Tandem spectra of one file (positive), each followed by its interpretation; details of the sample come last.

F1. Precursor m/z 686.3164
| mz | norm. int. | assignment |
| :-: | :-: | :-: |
| 88.0757 | 38 | C4H10NO+ |
| 106.0285 | 41 | C6H4NO+ |
| 124.0408 | 83 | C6H6NO2+ |
| 249.1650 | 36 | C19H21+ |
| 267.1760 | 70 | C19H23O+ |
| 277.1602 | 71 | C20H21O+ |
| 295.1709 | 100 | C20H23O2+ |
| 478.2227 | 38 |  |
| 566.2714 | 58 | C32H40NO8+ |
| 686.3157 | 43 | C36H48NO12+ precursor |
-> Ion C36H48NO12+, likely [M+H]+ of C36H47NO12; structure open. Retention 6.2 min.

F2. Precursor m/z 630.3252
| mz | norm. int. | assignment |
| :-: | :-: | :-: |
| 105.0338 | 53 | C7H5O+ |
| 201.0926 | 19 | C13H13O2+ |
| 269.1917 | 45 | C19H25O+ |
| 279.1754 | 31 | C20H23O+ |
| 297.1851 | 100 | C20H25O2+ |
| 298.1885 | 21 |  |
| 315.1953 | 36 | C20H27O3+ |
| 431.2410 | 40 | C25H35O6+ |
| 553.2769 | 60 | C32H41O8+ (C2H7NO2 lost) |
| 554.2826 | 19 |  |
-> Ion C34H48NO10+, likely [M+NH4]+ of C34H44O10; structure open. Class: Carboxylic acids and derivatives. Retention 6.3 min.

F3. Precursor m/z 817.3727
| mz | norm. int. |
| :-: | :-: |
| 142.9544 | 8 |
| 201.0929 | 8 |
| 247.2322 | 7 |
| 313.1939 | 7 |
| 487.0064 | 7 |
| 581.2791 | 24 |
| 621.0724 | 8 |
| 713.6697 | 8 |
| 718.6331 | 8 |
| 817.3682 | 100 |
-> Unassigned. Retention 6.3 min.

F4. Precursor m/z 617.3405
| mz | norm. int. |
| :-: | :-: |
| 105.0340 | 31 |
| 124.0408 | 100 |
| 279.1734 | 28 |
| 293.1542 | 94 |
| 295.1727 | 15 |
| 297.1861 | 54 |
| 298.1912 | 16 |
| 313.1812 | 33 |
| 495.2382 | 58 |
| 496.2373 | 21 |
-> No confident match or formula. Retention 6.3 min.

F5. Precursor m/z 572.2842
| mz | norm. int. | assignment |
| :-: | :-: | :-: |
| 105.0333 | 65 | C7H5O+ |
| 267.1754 | 36 | C19H23O+ |
| 285.1859 | 36 | C19H25O2+ |
| 293.1548 | 100 | C20H21O2+ |
| 295.1721 | 31 |  |
| 313.1809 | 51 | C20H25O3+ |
| 433.2219 | 80 | C24H33O7+ |
| 435.2177 | 20 | C27H31O5+ |
| 495.2376 | 76 | C29H35O7+ (C2H7NO2 lost) |
| 496.2410 | 21 |  |
-> Ion C31H42NO9+, likely [M+NH4]+ of C31H38O9; structure open. Retention 6.4 min.

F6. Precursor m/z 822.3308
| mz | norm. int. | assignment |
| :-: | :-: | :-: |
| 105.0343 | 78 | C7H5O+ |
| 124.0398 | 89 | C6H6NO2+ |
| 277.1589 | 83 | C20H21O+ |
| 295.1694 | 76 | C20H23O2+ |
| 520.2281 | 55 |  |
| 538.2448 | 54 |  |
| 580.2517 | 58 | C32H38NO9+ |
| 598.2618 | 67 | C32H40NO10+ |
| 762.3083 | 100 | C41H48NO13+ (C2H4O2 lost) |
| 822.3309 | 65 | C43H52NO15+ precursor |
-> Ion C43H52NO15+, likely [M+H]+ of C43H51NO15; structure open. Retention 6.4 min.

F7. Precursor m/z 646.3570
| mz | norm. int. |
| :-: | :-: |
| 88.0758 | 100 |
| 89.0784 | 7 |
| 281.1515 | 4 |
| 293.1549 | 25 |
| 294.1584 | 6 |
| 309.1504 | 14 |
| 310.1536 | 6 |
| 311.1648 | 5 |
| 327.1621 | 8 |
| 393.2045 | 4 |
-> Unknown. Retention 6.4 min.

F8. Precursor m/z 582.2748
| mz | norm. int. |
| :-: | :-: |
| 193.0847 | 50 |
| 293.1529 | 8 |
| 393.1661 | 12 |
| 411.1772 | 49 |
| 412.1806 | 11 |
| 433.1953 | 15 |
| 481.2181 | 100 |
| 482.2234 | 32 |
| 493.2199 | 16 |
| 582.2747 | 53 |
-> Unassigned. Retention 6.4 min.

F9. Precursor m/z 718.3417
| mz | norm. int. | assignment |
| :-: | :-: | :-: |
| 261.1656 | 100 | C20H21+ |
| 262.1701 | 18 |  |
| 279.1762 | 76 | C20H23O+ |
| 280.1787 | 18 |  |
| 297.1867 | 19 |  |
| 321.1856 | 25 | C22H25O2+ |
| 401.2116 | 18 |  |
| 443.2223 | 19 | C22H35O9+ |
| 461.2321 | 99 |  |
| 462.2340 | 29 |  |
-> Ion C37H52NO13+, likely [M+NH4]+ of C37H48O13; structure open. Retention 6.5 min.

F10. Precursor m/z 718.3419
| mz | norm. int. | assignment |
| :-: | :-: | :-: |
| 159.1183 | 17 | C12H15+ |
| 261.1659 | 99 | C20H21+ |
| 262.1689 | 22 |  |
| 279.1762 | 90 | C20H23O+ |
| 280.1794 | 18 |  |
| 321.1862 | 27 | C22H25O2+ |
| 401.2125 | 18 |  |
| 443.2230 | 20 | C22H35O9+ |
| 461.2320 | 100 |  |
| 462.2359 | 31 |  |
-> Ion C37H52NO13+, likely [M+NH4]+ of C37H48O13; structure open. Class: Prenol lipids. Retention 6.5 min.

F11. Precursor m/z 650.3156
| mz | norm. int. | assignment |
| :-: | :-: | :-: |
| 261.1291 | 30 | C19H17O+ |
| 263.1436 | 16 | C19H19O+ |
| 291.1401 | 29 |  |
| 309.1481 | 17 | C20H21O3+ |
| 321.1486 | 28 | C21H21O3+ |
| 323.1655 | 14 |  |
| 351.1602 | 100 |  |
| 352.1625 | 25 |  |
| 425.1973 | 15 |  |
| 439.2109 | 29 | C26H31O6+ |
-> Ion C33H48NO12+, likely [M+NH4]+ of C33H44O12; structure open. Retention 6.5 min.

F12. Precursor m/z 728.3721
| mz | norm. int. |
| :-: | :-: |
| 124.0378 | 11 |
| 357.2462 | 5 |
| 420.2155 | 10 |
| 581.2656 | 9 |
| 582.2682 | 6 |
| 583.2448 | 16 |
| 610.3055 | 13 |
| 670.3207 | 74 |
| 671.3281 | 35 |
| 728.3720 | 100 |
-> No confident match or formula. Retention 6.5 min.

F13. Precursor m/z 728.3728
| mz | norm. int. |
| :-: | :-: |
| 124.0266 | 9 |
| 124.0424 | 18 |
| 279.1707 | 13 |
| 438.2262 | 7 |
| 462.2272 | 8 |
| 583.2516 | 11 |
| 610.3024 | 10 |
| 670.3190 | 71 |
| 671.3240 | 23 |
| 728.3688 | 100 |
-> No annotation. Retention 6.6 min.

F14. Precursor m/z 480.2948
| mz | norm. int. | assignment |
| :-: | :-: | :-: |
| 107.0489 | 16 | C7H7O+ |
| 191.1087 | 13 |  |
| 269.1924 | 14 | C19H25O+ |
| 287.2018 | 19 | C19H27O2+ |
| 297.1873 | 33 | C13H29O7+ |
| 315.1966 | 77 | C20H27O3+ |
| 316.2013 | 21 |  |
| 375.2507 | 13 | C23H35O4+ |
| 403.2481 | 100 | C24H35O5+ (C2H7NO2 lost) |
| 404.2507 | 22 |  |
-> Ion C26H42NO7+, likely [M+NH4]+ of C26H38O7; structure open. Retention 6.6 min.

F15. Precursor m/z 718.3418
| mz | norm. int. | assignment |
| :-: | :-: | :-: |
| 159.1184 | 17 |  |
| 261.1664 | 100 | C13H25O5+ |
| 262.1691 | 21 |  |
| 279.1765 | 84 |  |
| 280.1794 | 19 |  |
| 321.1862 | 31 | C22H25O2+ |
| 401.2127 | 16 |  |
| 443.2223 | 23 | C22H35O9+ |
| 461.2326 | 98 |  |
| 462.2365 | 31 |  |
-> Ion C37H52NO13+, likely [M+NH4]+ of C37H48O13; structure open. Class: Prenol lipids. Retention 6.6 min.

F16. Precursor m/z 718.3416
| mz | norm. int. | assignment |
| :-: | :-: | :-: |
| 159.1185 | 16 |  |
| 261.1661 | 91 |  |
| 262.1692 | 20 |  |
| 279.1763 | 79 |  |
| 280.1794 | 16 |  |
| 321.1864 | 28 |  |
| 401.2116 | 17 |  |
| 443.2217 | 24 | C22H35O9+ |
| 461.2329 | 100 |  |
| 462.2358 | 34 |  |
-> Ion formula C37H52NO13+; adduct and structure open. Retention 6.7 min.

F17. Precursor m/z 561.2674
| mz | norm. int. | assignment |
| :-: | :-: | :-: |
| 235.1513 | 18 | C11H23O5+ |
| 251.1461 | 17 | C11H23O6+ |
| 263.1456 | 42 |  |
| 265.1599 | 41 | C19H21O+ |
| 283.1711 | 19 | C19H23O2+ |
| 293.1549 | 100 | C20H21O2+ |
| 294.1584 | 21 |  |
| 311.1647 | 31 | C20H23O3+ |
| 353.1749 | 20 | C22H25O4+ |
| 367.1903 | 25 | C23H27O4+ |
-> Ion C30H41O10+, likely [M+H]+ of C30H40O10; structure open. Retention 6.7 min.

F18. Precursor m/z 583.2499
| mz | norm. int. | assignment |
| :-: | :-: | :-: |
| 124.0407 | 4 |  |
| 235.1518 | 4 | C11H23O5+ |
| 263.1430 | 6 |  |
| 293.1541 | 9 |  |
| 294.1538 | 4 |  |
| 311.1664 | 4 |  |
| 463.2033 | 6 | C26H32NaO6+ |
| 523.2278 | 48 | C28H36NaO8+ (C2H4O2 lost) |
| 524.2321 | 15 |  |
| 583.2493 | 100 | C30H40NaO10+ precursor |
-> Ion C30H40NaO10+, likely [M+Na]+ of C30H40O10; structure open. Retention 6.7 min.

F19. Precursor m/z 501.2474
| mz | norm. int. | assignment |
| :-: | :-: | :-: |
| 173.0978 | 37 | C12H13O+ |
| 249.1291 | 29 | C18H17O+ |
| 263.1468 | 37 | C12H23O6+ |
| 265.1607 | 92 | C19H21O+ |
| 283.1706 | 78 | C19H23O2+ |
| 293.1539 | 100 | C20H21O2+ |
| 294.1562 | 35 |  |
| 311.1646 | 51 | C20H23O3+ |
| 367.1925 | 40 | C23H27O4+ |
| 501.2489 | 74 | C28H37O8+ precursor |
-> Ion formula C28H37O8+; adduct and structure open. Retention 6.7 min.

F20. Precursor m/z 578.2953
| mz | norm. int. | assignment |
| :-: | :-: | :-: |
| 251.1451 | 15 | C18H19O+ |
| 263.1443 | 39 | C19H19O+ |
| 265.1607 | 45 | C19H21O+ |
| 283.1732 | 17 | C12H27O7+ |
| 293.1555 | 100 |  |
| 294.1584 | 21 |  |
| 311.1650 | 32 | C20H23O3+ |
| 353.1746 | 29 | C22H25O4+ |
| 367.1911 | 34 |  |
| 501.2473 | 20 | C28H37O8+ (C2H7NO2 lost) |
-> Ion C30H44NO10+, likely [M+NH4]+ of C30H40O10; structure open. Retention 6.7 min.

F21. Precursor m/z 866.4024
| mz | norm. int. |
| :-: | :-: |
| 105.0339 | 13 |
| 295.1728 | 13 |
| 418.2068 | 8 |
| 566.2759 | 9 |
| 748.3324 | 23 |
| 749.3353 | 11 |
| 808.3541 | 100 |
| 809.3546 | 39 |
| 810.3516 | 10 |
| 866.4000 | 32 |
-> No confident match or formula. Retention 6.7 min.

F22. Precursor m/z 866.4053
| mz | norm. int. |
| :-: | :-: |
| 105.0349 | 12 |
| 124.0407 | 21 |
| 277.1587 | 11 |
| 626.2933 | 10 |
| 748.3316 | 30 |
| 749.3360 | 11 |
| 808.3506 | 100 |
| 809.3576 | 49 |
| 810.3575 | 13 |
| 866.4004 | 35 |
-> No confident match or formula. Retention 6.7 min.

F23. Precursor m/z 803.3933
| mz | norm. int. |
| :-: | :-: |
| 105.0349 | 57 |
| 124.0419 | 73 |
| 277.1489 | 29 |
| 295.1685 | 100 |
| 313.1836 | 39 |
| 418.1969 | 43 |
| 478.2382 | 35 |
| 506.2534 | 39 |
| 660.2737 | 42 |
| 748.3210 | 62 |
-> Unassigned. Retention 6.8 min.

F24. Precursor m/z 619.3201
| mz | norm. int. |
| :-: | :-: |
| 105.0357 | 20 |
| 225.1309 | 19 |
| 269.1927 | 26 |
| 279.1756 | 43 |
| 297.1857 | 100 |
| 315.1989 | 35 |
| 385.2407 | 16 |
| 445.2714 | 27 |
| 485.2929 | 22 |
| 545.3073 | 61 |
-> Unknown. Retention 6.8 min.

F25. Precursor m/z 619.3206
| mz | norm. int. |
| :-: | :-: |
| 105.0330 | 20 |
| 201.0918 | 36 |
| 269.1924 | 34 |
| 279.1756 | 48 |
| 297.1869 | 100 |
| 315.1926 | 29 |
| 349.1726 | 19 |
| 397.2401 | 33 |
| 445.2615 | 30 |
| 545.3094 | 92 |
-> Unassigned. Retention 6.8 min.

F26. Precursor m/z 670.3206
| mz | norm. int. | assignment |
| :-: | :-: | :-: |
| 106.0296 | 42 | C6H4NO+ |
| 124.0405 | 100 | C6H6NO2+ |
| 267.1758 | 34 | C19H23O+ |
| 279.1762 | 52 | C20H23O+ |
| 295.1720 | 38 |  |
| 297.1859 | 50 | C20H25O2+ |
| 420.2187 | 35 |  |
| 568.2913 | 42 | C32H42NO8+ |
| 610.3005 | 47 | C34H44NO9+ (C2H4O2 lost) |
| 670.3217 | 54 | C36H48NO11+ precursor |
-> Ion formula C36H48NO11+; adduct and structure open. Retention 6.8 min.

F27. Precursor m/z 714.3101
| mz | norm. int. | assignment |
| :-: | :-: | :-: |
| 124.0405 | 82 | C6H6NO2+ |
| 267.1749 | 39 | C19H23O+ |
| 295.1715 | 91 |  |
| 418.2007 | 76 | C26H28NO4+ |
| 478.2217 | 49 |  |
| 538.2442 | 34 |  |
| 598.2647 | 39 | C32H40NO10+ |
| 654.2906 | 100 | C35H44NO11+ (C2H4O2 lost) |
| 655.2927 | 33 |  |
| 714.3138 | 31 | C37H48NO13+ precursor |
-> Ion C37H48NO13+, likely [M+H]+ of C37H47NO13; structure open. Retention 6.9 min.

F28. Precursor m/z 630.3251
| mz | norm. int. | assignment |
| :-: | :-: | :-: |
| 105.0335 | 32 | C7H5O+ |
| 109.1018 | 26 | C8H13+ |
| 161.0962 | 19 | C11H13O+ |
| 269.1924 | 25 | C19H25O+ |
| 279.1746 | 25 | C20H23O+ |
| 297.1867 | 100 |  |
| 298.1903 | 19 |  |
| 315.2004 | 20 |  |
| 419.2220 | 19 |  |
| 553.2794 | 38 | C32H41O8+ (C2H7NO2 lost) |
-> Ion formula C34H48NO10+; adduct and structure open. Retention 6.9 min.

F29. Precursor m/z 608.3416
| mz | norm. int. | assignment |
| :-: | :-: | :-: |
| 83.0496 | 41 | C5H7O+ |
| 213.1289 | 16 | C15H17O+ |
| 269.1929 | 26 |  |
| 279.1760 | 32 | C20H23O+ |
| 297.1861 | 100 | C20H25O2+ |
| 298.1875 | 21 |  |
| 315.1968 | 36 | C20H27O3+ |
| 397.2355 | 15 | C25H33O4+ |
| 531.2960 | 16 | C30H43O8+ (C2H7NO2 lost) |
| 573.3062 | 23 | C32H45O9+ (H2O + NH3 lost) |
-> Ion C32H50NO10+, likely [M+NH4]+ of C32H46O10; structure open. Retention 7.0 min.

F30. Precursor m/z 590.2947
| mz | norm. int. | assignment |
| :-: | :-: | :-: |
| 83.0491 | 11 | C5H7O+ |
| 247.1490 | 13 | C19H19+ |
| 265.1611 | 28 |  |
| 275.1440 | 22 | C20H19O+ |
| 283.1708 | 10 | C19H23O2+ |
| 293.1553 | 100 | C20H21O2+ |
| 294.1579 | 26 |  |
| 311.1660 | 50 |  |
| 353.1750 | 60 | C22H25O4+ |
| 354.1776 | 16 |  |
-> Ion formula C31H44NO10+; adduct and structure open. Retention 7.1 min.

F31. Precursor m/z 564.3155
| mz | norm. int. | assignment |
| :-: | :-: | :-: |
| 83.0490 | 67 | C5H7O+ |
| 161.0974 | 19 | C11H13O+ |
| 267.1756 | 44 | C19H23O+ |
| 277.1605 | 17 | C20H21O+ |
| 295.1710 | 65 |  |
| 296.1744 | 15 |  |
| 313.1811 | 37 | C20H25O3+ |
| 355.1920 | 18 |  |
| 515.2648 | 100 | C29H39O8+ (CH7NO lost) |
| 516.2665 | 33 |  |
-> Ion C30H46NO9+, likely [M+NH4]+ of C30H42O9; structure open. Retention 7.1 min.
Structure candidates for C30H42O9 [M+NH4]+, most likely first: CC=C(C)C(=O)OC1C(C)=CC23OC2(CC(C)C3OC(C)=O)C(=O)C(C)C(OC(C)=O)C2C(C1OC)C2(C)C 0.12; CC=C(C)C(=O)OC1C(C)C(=O)C23CC(C)C(OC(C)=O)C2(C=C(C)C(OC(C)=O)C(OC)C2C1C2(C)C)O3 (in silico) 0.05; none of these 0.83

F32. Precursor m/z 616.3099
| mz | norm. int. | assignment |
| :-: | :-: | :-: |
| 105.0340 | 26 | C7H5O+ |
| 241.1600 | 13 | C17H21O+ |
| 251.1808 | 17 | C19H23+ |
| 269.1925 | 39 | C19H25O+ |
| 279.1758 | 45 | C20H23O+ |
| 297.1862 | 100 | C20H25O2+ |
| 298.1909 | 21 |  |
| 315.1972 | 49 |  |
| 357.2072 | 40 |  |
| 375.2165 | 34 | C22H31O5+ |
-> Ion formula C33H46NO10+; adduct and structure open. Retention 7.2 min.

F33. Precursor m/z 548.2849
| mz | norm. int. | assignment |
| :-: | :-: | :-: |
| 83.0501 | 28 | C5H7O+ |
| 253.1227 | 31 | C17H17O2+ |
| 283.1715 | 34 |  |
| 299.2020 | 20 | C20H27O2+ |
| 311.1658 | 62 |  |
| 329.1755 | 34 | C20H25O4+ |
| 431.2063 | 100 | C24H31O7+ |
| 432.2100 | 25 |  |
| 471.2376 | 80 | C27H35O7+ (C2H7NO2 lost) |
| 472.2404 | 25 |  |
-> Ion C29H42NO9+, likely [M+NH4]+ of C29H38O9; structure open. Retention 7.2 min.
Structure candidates for C29H38O9 [M+NH4]+, most likely first: CC=C(C)C(=O)OC1C(OC(C)=O)C(C)=CC23OC2(CC(C)C3=O)C(=O)C(C)C(OC(C)=O)C2C1C2(C)C 0.14; none of these 0.86

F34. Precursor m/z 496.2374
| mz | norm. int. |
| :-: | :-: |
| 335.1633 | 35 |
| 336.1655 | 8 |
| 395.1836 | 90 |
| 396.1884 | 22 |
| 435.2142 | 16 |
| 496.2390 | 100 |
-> Not annotated. Retention 7.2 min.

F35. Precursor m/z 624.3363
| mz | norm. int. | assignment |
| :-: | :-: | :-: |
| 175.1142 | 44 |  |
| 223.1143 | 22 |  |
| 225.1302 | 20 | C9H21O6+ |
| 245.1553 | 55 | C16H21O2+ |
| 253.1244 | 100 | C17H17O2+ |
| 254.1283 | 26 |  |
| 283.1717 | 25 |  |
| 293.1551 | 35 | C20H21O2+ |
| 311.1652 | 45 | C20H23O3+ |
| 529.2820 | 23 | C30H41O8+ (C2H9NO3 lost) |
-> Ion C32H50NO11+, likely [M+NH4]+ of C32H46O11; structure open. Retention 7.2 min.

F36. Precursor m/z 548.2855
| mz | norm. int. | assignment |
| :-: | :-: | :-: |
| 83.0502 | 34 | C5H7O+ |
| 253.1221 | 25 | C17H17O2+ |
| 283.1715 | 34 |  |
| 299.2037 | 54 |  |
| 311.1649 | 55 | C20H23O3+ |
| 329.1748 | 33 | C20H25O4+ |
| 431.2069 | 100 | C24H31O7+ |
| 432.2112 | 26 |  |
| 471.2388 | 89 | C27H35O7+ (C2H7NO2 lost) |
| 472.2421 | 24 |  |
-> Ion C29H42NO9+, likely [M+NH4]+ of C29H38O9; structure open. Retention 7.2 min.
Structure candidates for C29H38O9 [M+NH4]+, most likely first: CC=C(C)C(=O)OC1C(OC(C)=O)C(C)=CC23OC2(CC(C)C3=O)C(=O)C(C)C(OC(C)=O)C2C1C2(C)C 0.14; none of these 0.86

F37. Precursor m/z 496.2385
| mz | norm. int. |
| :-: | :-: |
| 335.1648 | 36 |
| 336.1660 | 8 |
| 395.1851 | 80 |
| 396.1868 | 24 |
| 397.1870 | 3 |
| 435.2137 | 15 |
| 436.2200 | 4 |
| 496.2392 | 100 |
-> Unassigned. Retention 7.2 min.

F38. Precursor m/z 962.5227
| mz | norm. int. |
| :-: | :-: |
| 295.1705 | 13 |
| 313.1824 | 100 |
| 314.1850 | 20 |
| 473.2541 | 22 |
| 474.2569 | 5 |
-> Unassigned. Retention 7.2 min.

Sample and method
Mass spectrometer: Maxis II q-TOF
Preparation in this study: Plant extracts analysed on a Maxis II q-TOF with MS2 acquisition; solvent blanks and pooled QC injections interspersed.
Run type: pooled QC
Study: Various plant parts
